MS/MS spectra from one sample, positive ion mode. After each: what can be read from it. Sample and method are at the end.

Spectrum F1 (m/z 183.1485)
(85.0625,2); (97.9681,8); (113.9632,19); (115.9783,2); (131.9733,14)
(141.9576,20); (156.1378,100) C9H18NO+ (HCN lost); (157.1416,9); (159.9673,39); (177.9793,9)
(183.1481,36) C10H19N2O+ precursor
C10H19N2O+; most likely C10H18N2O as [M+H]+. No structure assigned. Observed at 1.2 min.

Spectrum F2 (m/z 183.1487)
(85.0649,6) C5H9O+ (C5H10N2 lost); (97.9682,10); (113.9633,16); (115.9774,4); (131.9725,10)
(141.9584,11); (149.9818,4); (156.1381,100) C9H18NO+ (HCN lost); (157.1420,7); (159.9677,25)
(160.9696,3); (177.9788,5); (183.1487,39) C10H19N2O+ precursor
C10H19N2O+; most likely C10H18N2O as [M+H]+. No structure assigned. Observed at 1.3 min.

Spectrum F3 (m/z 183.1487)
(85.0661,4); (97.9685,5); (113.9626,8); (131.9732,6); (141.9588,6)
(156.1376,100) C9H18NO+ (HCN lost); (157.1421,5); (159.9685,19); (177.9799,3); (183.1473,41) C10H19N2O+ precursor
C10H19N2O+; most likely C10H18N2O as [M+H]+. No structure assigned. Observed at 1.3 min.

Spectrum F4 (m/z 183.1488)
(84.9600,6); (85.0652,6) C5H9O+ (C5H10N2 lost); (97.9664,20); (100.0753,5) C5H10NO+ (C5H9N lost); (113.9623,16)
(131.9718,8); (135.9871,6); (141.9597,21); (149.9836,5); (156.1373,100) C9H18NO+ (HCN lost)
(159.9677,27); (164.9767,8); (177.9811,13); (183.1474,35) C10H19N2O+ precursor
C10H19N2O+; most likely C10H18N2O as [M+H]+. No structure assigned. Observed at 2.8 min.

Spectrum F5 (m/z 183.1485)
(85.0679,5); (97.9438,4); (113.9614,19); (117.9774,3); (125.0817,5)
(131.9761,10); (141.9589,19); (149.9818,4); (156.1374,100) C9H18NO+ (HCN lost); (157.1409,4)
(159.9664,24); (160.9737,8); (177.9748,7); (183.1480,38) C10H19N2O+ precursor
C10H19N2O+; most likely C10H18N2O as [M+H]+. No structure assigned. Observed at 2.9 min.

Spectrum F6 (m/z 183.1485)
(85.0652,14) C5H9O+ (C5H10N2 lost); (91.0542,5) C7H7+ (C3H12N2O lost); (96.9669,5); (97.0759,8) C5H9N2+ (C5H10O lost); (102.0811,6)
(105.0302,5); (113.9650,7); (117.9814,6); (141.9608,6); (144.9833,7)
(149.9854,5); (156.1385,100) C9H18NO+ (HCN lost); (157.1392,5); (183.1480,49) C10H19N2O+ precursor
C10H19N2O+; most likely C10H18N2O as [M+H]+. No structure assigned. Observed at 3.9 min.

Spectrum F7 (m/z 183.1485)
(82.0380,6); (92.0471,5); (97.1012,5) C7H13+ (C3H6N2O lost); (141.9584,8); (156.1383,100) C9H18NO+ (HCN lost)
(157.1383,12); (174.0215,5); (183.1472,38) C10H19N2O+ precursor
C10H19N2O+; most likely C10H18N2O as [M+H]+. No structure assigned. Observed at 3.9 min.

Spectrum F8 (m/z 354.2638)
(136.1113,18) C9H14N+; (154.1216,12) C9H16NO+; (164.1000,9); (165.0926,18); (182.1166,61) C10H16NO2+ (C10H20O2 lost)
(183.1019,26) C10H15O3+ (C10H21NO lost); (200.1273,68) C10H18NO3+ (C10H18O lost); (201.1338,10); (224.1285,37) C12H18NO3+ (C8H18O lost); (242.1369,52) C12H20NO4+ (C8H16 lost)
(294.2396,12); (312.2516,100) C18H34NO3+ (C2H2O lost); (313.2580,14); (354.2649,62) C20H36NO4+ precursor
The ion is C20H36NO4+. Observed at 4.2 min.

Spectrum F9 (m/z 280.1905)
(109.1010,1) C8H13+ (C8H13NO3 lost); (119.9948,1); (137.0970,1) C9H13O+ (C7H13NO2 lost); (150.0921,3) C9H12NO+ (C7H14O2 lost); (152.1035,1)
(194.0817,5) C10H12NO3+ (C6H14 lost); (195.0880,5) C10H13NO3+•; (196.0878,1); (210.9191,1); (224.1279,21) C12H18NO3+ (C4H8 lost)
(225.1333,5); (251.1537,1); (251.9520,1); (280.1909,100) C16H26NO3+ precursor
C16H26NO3+; most likely C16H25NO3 as [M+H]+. No structure assigned. Observed at 4.3 min.

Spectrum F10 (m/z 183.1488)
(115.0921,11); (156.1377,100) C9H18NO+ (HCN lost); (157.1379,13); (183.1468,48)
C10H19N2O+; most likely C10H18N2O as [M+H]+. No structure assigned. Observed at 4.6 min.

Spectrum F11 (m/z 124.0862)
(81.0702,7); (82.0652,7) C5H8N+ (CH2N2 lost); (83.0607,12) C4H7N2+ (C2H3N lost); (124.0865,100) C6H10N3+ precursor
The ion is C6H10N3+. Observed at 6.3 min.

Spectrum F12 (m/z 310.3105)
(83.0845,15) C6H11+; (85.1002,12) C6H13+; (98.1052,12); (114.0886,13); (151.1559,11)
(153.1646,10) C11H21+ (C9H19NO lost); (169.1789,12); (181.1614,13); (192.1804,13); (275.2740,27) C20H35+ (H2O + NH3 lost)
(293.2827,67) C20H37O+ (NH3 lost); (294.2832,11); (294.3037,11); (310.3106,100) C20H40NO+ precursor
The ion is C20H40NO+. Observed at 6.6 min.

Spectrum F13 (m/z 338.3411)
(83.0855,8) C6H11+; (95.0852,6) C7H11+; (97.1006,11) C7H13+; (109.1005,5) C8H13+; (111.1160,7) C8H15+
(114.0910,5) C6H12NO+; (128.1064,5) C7H14NO+; (135.1160,5) C10H15+; (142.1216,5) C8H16NO+ (C14H28 lost); (149.1319,4) C11H17+ (C11H27NO lost)
(303.3043,14) C22H39+ (H2O + NH3 lost); (321.3141,28) C22H41O+ (NH3 lost); (322.3176,6); (338.3406,100) C22H44NO+ precursor
C22H43NO, seen as [M+H]+: FA 22:1 amide. Observed at 7.4 min.

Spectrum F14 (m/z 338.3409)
(81.0702,7) C6H9+; (83.0854,17) C6H11+; (95.0850,8) C7H11+; (97.1004,11) C7H13+; (100.0744,6)
(109.1017,5) C8H13+; (111.1166,5) C8H15+; (121.1002,6) C9H13+; (123.1161,5) C9H15+; (156.1383,5) C9H18NO+ (C13H26 lost)
(303.3048,13) C22H39+ (H2O + NH3 lost); (321.3132,25) C22H41O+ (NH3 lost); (322.3179,6); (338.3403,100) C22H44NO+ precursor
C22H44NO+; most likely C22H43NO as [M+H]+. No structure assigned. Class: Fatty Acyls. Observed at 7.4 min.

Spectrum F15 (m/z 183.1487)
(85.0658,21) C5H9O+ (C5H10N2 lost); (124.0561,14); (156.1377,100) C9H18NO+ (HCN lost); (164.1013,5); (183.1491,43) C10H19N2O+ precursor
C10H19N2O+; most likely C10H18N2O as [M+H]+. No structure assigned. Observed at 8.0 min.

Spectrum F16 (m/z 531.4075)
(85.1012,16) C6H13+; (97.1009,13) C7H13+; (99.1167,7) C7H15+; (105.0001,100) C3H5O2S+; (111.1161,7) C8H15+
(123.0103,32) C3H7O3S+; (169.1933,9); (241.2221,4); (273.1864,13); (291.1984,10) C15H31O3S+
(345.2090,32) C18H33O4S+ (C12H26O lost); (346.2112,8); (363.2186,4) C18H35O5S+ (C12H24 lost); (531.4091,27) C30H59O5S+ precursor
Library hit: CCCCCCCCCCCCOC(=O)CCSCCC(=O)OCCCCCCC(O)CCCCC; C30H58O5S; [M+H]+. The spectrum does not place double bonds or branches. Class: Organic acids and derivatives > Carboxylic acids and derivatives. Observed at 8.0 min.

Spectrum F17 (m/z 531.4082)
(77.0068,6); (85.1015,15) C6H13+; (97.1012,9) C7H13+; (99.1171,8) C7H15+; (105.0002,100) C3H5O2S+
(111.1168,8) C8H15+; (113.1321,8) C8H17+; (123.0102,27) C3H7O3S+; (169.1947,9) C12H25+; (273.1881,11) C15H29O2S+
(291.1973,14) C15H31O3S+; (345.2095,41) C18H33O4S+ (C12H26O lost); (346.2122,8); (531.4066,20) C30H59O5S+ precursor
Level 2: C30H58O5S | [M+H]+ | CCCCCCCCCCCCOC(=O)CCSCCC(=O)OCCCCCCC(O)CCCCC Chain, branch and double-bond positions are not determined. Compound class: Organic acids and derivatives > Carboxylic acids and derivatives. Observed at 8.0 min.

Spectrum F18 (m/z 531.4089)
(83.0862,6) C6H11+; (85.1010,20) C6H13+; (97.1016,8) C7H13+; (99.1170,8) C7H15+; (105.0004,100) C3H5O2S+
(111.1165,8) C8H15+; (113.1319,8) C8H17+; (123.0102,28) C3H7O3S+; (127.1480,6) C9H19+; (169.1947,9) C12H25+
(273.1872,11) C15H29O2S+; (291.1987,12) C15H31O3S+; (345.2078,40) C18H33O4S+ (C12H26O lost); (531.4088,21) C30H59O5S+ precursor
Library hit: CCCCCCCCCCCCOC(=O)CCSCCC(=O)OCCCCCCC(O)CCCCC; C30H58O5S; [M+H]+. Chain isomers are possible. Observed at 8.0 min.

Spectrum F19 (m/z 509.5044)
(183.2108,7) C13H27+; (226.2172,9) C14H28NO+; (253.2639,27) C16H33N2+; (254.2463,100) C16H32NO+; (255.2492,19)
(271.2741,52) C16H35N2O+; (272.2711,6); (281.2992,27); (282.2792,100) C18H36NO+; (283.2815,28)
(299.3040,44) C18H39N2O+; (300.3105,6); (310.3065,14); (509.5052,65) C32H65N2O2+ precursor
C32H65N2O2+; most likely C32H64N2O2 as [M+H]+. No structure assigned. Class: Fatty Acyls. Observed at 8.6 min.
Structure candidates for C32H64N2O2 [M+H]+, most likely first: N-[2-(tetradecanoylamino)ethyl]hexadecanamide, CCCCCCCCCCCCCCCC(=O)NCCNC(=O)CCCCCCCCCCCCC (0.50); something else (0.50)

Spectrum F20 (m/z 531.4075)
(83.0857,9) C6H11+; (85.1009,20) C6H13+; (104.9996,100) C3H5O2S+; (123.0082,7); (169.1911,11)
(273.1880,12) C15H29O2S+; (274.1862,6); (337.2353,6); (345.2060,47); (349.2053,5) C17H33O5S+ (C13H26 lost)
(363.2325,6); (529.3057,7); (529.4371,5); (531.4102,31) C30H59O5S+ precursor
CCCCCCCCCCCCOC(=O)CCSCCC(=O)OCCCCCCC(O)CCCCC or a close isomer (C30H58O5S, [M+H]+). Class: Carboxylic acids and derivatives. Observed at 8.7 min.
Structure candidates for C30H58O5S [M+H]+, most likely first: Didodecyl 3,3'-sulphinylbispropionate, CCCCCCCCCCCCOC(=O)CC[S+]([O-])CCC(=O)OCCCCCCCCCCCC (0.21); CCCCCCCCCCCCOC(=O)CCSCCC(=O)OCCCCCCC(O)CCCCC (0.12); something else (0.67)

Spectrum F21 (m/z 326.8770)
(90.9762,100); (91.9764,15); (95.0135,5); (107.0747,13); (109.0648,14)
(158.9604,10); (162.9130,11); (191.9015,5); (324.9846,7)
Unassigned. Observed at 9.9 min.

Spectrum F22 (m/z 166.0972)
(78.9540,6); (124.0868,100) C6H10N3+ (C2H2O lost); (125.0706,18) C6H9N2O+ (C2H3N lost); (131.9433,3); (136.0883,11)
(149.0674,8); (150.0693,9); (166.0968,55) C8H12N3O+ precursor
C8H12N3O+; most likely C8H11N3O as [M+H]+. No structure assigned. Observed at 10.0 min.
Structure candidates for C8H11N3O [M+H]+, most likely first: CC(=O)Nc1cc(C)cc(N)n1 (in silico) (0.07); CC(=O)Nc1nc(N)ccc1C (in silico) (0.04); CC(=O)Nc1ccc(C)c(N)n1 (in silico) (0.04); something else (0.85)

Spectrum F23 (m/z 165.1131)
(83.0600,39) C4H7N2+ (C4H6N2 lost); (107.0596,59) C6H7N2+ (C2H6N2 lost); (108.0621,6); (108.0743,7); (108.9687,5)
(117.9792,7); (123.0900,15); (124.0862,86) C6H10N3+ (C2H3N lost); (125.0695,11); (147.8592,22)
(148.0864,75) C8H10N3+ (NH3 lost); (149.0897,10); (165.1127,100) C8H13N4+ precursor
The ion is C8H13N4+. Observed at 10.1 min.

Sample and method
Mass spectrometer: maXis
Study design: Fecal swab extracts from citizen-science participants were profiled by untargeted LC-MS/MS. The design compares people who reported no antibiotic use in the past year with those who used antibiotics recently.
Method: RP C18 LC-MS/MS positive, maXis qTOF
Run type: blank
Project: AMG 500 antibiotics 09222016
Tags: Fecal, American Gut, antibiotic
